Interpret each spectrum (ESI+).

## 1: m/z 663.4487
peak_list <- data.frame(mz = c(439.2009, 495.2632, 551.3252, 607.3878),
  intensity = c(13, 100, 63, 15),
  ion = c("C26H32O4P+", "C30H40O4P+", "C34H48O4P+", "C38H56O4P+ loss of C4H8"))
What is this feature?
Putatively Tris(2,4-di-tert-butylphenyl)phosphate (C42H63O4P, [M+H]+): CC(C)(C)c1ccc(OP(=O)(Oc2ccc(C(C)(C)C)cc2C(C)(C)C)Oc2ccc(C(C)(C)C)cc2C(C)(C)C)c(C(C)(C)C)c1. tR 4595 s.

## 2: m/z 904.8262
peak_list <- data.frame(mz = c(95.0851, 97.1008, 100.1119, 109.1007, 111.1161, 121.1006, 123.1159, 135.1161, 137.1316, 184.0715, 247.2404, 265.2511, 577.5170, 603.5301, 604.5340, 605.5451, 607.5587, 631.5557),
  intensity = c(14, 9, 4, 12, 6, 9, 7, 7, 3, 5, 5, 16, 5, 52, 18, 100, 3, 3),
  ion = c("C7H11+", "C7H13+", NA, "C8H13+", "C8H15+", "C9H13+", "C9H15+", "C10H15+", NA, NA, "C18H31+", "C18H33O+", "C37H69O4+", "C39H71O4+", NA, "C39H73O4+", NA, NA))
Which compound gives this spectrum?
Lipid: TG 54:2 (C57H106O6, [M+NH4]+). tR 4569 s.

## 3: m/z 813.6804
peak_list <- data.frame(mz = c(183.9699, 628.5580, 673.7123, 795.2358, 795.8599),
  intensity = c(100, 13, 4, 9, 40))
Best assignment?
Unassigned. tR 4556 s.

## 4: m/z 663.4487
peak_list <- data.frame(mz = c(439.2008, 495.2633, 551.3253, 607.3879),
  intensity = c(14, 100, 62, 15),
  ion = c("C26H32O4P+", "C30H40O4P+", "C34H48O4P+", "C38H56O4P+ loss of C4H8"))
Which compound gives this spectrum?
Tris(2,4-di-tert-butylphenyl)phosphate, C42H63O4P, [M+H]+, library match (level 2). SMILES c1(OP(=O)(Oc2ccc(C(C)(C)C)cc2C(C)(C)C)Oc2ccc(C(C)(C)C)cc2C(C)(C)C)ccc(C(C)(C)C)cc1C(C)(C)C. (Organic acids and derivatives > Organic phosphoric acids and derivatives). tR 4663 s.

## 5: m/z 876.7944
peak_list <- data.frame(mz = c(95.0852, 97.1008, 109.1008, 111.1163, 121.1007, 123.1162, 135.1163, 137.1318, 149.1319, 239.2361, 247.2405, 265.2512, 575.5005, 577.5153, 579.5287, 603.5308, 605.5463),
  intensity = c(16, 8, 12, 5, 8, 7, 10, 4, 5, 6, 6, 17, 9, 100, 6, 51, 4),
  ion = c("C7H11+", "C7H13+", "C8H13+", "C8H15+", "C9H13+", "C9H15+", "C10H15+", NA, "C11H17+", "C16H31O+", "C18H31+", "C18H33O+", "C37H67O4+", "C37H69O4+", NA, "C39H71O4+", NA))
Best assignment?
Lipid: TG 52:2 (C55H102O6, [M+NH4]+). tR 4566 s.

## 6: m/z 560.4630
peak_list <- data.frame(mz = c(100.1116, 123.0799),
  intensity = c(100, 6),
  ion = c("C6H14N+", "C8H11O+"))
Best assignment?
Composition C35H62NO4+; not identified further. tR 4653 s.

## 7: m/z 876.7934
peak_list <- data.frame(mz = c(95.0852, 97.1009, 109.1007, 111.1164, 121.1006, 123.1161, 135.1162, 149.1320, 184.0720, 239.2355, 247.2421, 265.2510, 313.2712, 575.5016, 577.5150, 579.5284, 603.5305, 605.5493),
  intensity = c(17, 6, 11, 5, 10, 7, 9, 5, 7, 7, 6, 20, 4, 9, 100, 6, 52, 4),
  ion = c("C7H11+", "C7H13+", "C8H13+", "C8H15+", "C9H13+", "C9H15+", "C10H15+", "C11H17+", NA, "C16H31O+", NA, "C18H33O+", NA, "C37H67O4+", "C37H69O4+", NA, "C39H71O4+", NA))
Which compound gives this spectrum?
Lipid: TG 52:2 (C55H102O6, [M+NH4]+). tR 4634 s.

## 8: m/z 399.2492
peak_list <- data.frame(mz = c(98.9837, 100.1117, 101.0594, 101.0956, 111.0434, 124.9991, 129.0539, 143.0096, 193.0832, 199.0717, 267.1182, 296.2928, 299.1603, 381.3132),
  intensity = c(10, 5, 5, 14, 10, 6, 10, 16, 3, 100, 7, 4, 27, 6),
  ion = c("H4O4P+", NA, NA, "C6H13O+", NA, "C2H6O4P+", NA, "C2H8O5P+", NA, "C6H16O5P+", NA, NA, "C12H28O6P+", NA))
Which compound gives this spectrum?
Formula C18H39O7P, ion [M+H]+. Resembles Tri(butoxyethyl)phosphate (CCCCOCCOP(=O)(OCCOCCCC)OCCOCCCC) but not peak for peak; possibly an isomer. tR 4758 s.

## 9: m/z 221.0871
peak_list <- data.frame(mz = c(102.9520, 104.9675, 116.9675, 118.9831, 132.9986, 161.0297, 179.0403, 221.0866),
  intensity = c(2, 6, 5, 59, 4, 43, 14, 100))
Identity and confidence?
Unassigned. tR 4671 s.

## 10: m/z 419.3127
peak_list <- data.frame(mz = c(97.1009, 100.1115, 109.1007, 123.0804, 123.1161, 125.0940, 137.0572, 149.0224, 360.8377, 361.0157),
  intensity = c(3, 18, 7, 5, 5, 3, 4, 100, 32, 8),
  ion = c(NA, NA, "C8H13+", "C8H11O+", "C9H15+", NA, NA, "C8H5O3+", NA, NA))
What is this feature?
Ion C26H43O4+, likely [M+H]+ of C26H42O4; structure open. Likely class: Benzene and substituted derivatives. tR 4617 s.
Possible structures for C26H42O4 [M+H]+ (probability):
  Diisononyl phthalate, CC(C)CCCCCCOC(=O)c1ccccc1C(=O)OCCCCCCC(C)C 30%
  Octyl decyl phthalate, CCCCCCCCCCOC(=O)c1ccccc1C(=O)OCCCCCCCC 4%
  Dinonyl phthalate, CCCCCCCCCOC(=O)c1ccccc1C(=O)OCCCCCCCCC 3%
  other 63%

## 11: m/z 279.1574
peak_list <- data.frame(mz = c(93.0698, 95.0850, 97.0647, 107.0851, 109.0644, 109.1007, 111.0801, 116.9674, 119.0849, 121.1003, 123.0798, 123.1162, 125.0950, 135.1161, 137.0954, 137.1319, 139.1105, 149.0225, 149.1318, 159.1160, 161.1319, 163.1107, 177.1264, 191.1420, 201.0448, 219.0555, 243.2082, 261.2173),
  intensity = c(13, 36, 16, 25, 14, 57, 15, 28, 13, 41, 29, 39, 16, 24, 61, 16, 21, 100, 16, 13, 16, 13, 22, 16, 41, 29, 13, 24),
  ion = c("C7H9+", "C7H11+", "C6H9O+", "C8H11+", "C7H9O+", "C8H13+", "C7H11O+", NA, "C9H11+", "C9H13+", "C8H11O+", "C9H15+", "C8H13O+", "C10H15+", "C9H13O+", "C10H17+", "C9H15O+", "C8H5O3+", "C11H17+", "C12H15+", "C12H17+", "C11H15O+", "C12H17O+", "C13H19O+ loss of C3H4O3", NA, NA, NA, NA))
Best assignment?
Ion C16H23O4+, likely [M+H]+ of C16H22O4; structure open. Likely class: Benzene and substituted derivatives. tR 4598 s.
Possible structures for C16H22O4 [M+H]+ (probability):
  Dibutyl phthalate, CCCCOC(=O)c1ccccc1C(=O)OCCCC 20%
  Diisobutyl phthalate, CC(C)COC(=O)c1ccccc1C(=O)OCC(C)C 7%
  MEHP, CCCCC(CC)COC(=O)c1ccccc1C(=O)O 4%
  other 69%

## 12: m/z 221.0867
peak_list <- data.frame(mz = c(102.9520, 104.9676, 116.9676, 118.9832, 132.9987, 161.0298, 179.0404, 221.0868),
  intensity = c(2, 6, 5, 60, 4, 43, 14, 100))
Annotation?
No annotation. tR 4600 s.

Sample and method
Source: Mus musculus
Mass spectrometer: LTQ Orbitrap Velos Pro
Time: 1 days
Method: lipidomics LC-MS/MS positive mode, LTQ Orbitrap Velos Pro
Material: lung
Study: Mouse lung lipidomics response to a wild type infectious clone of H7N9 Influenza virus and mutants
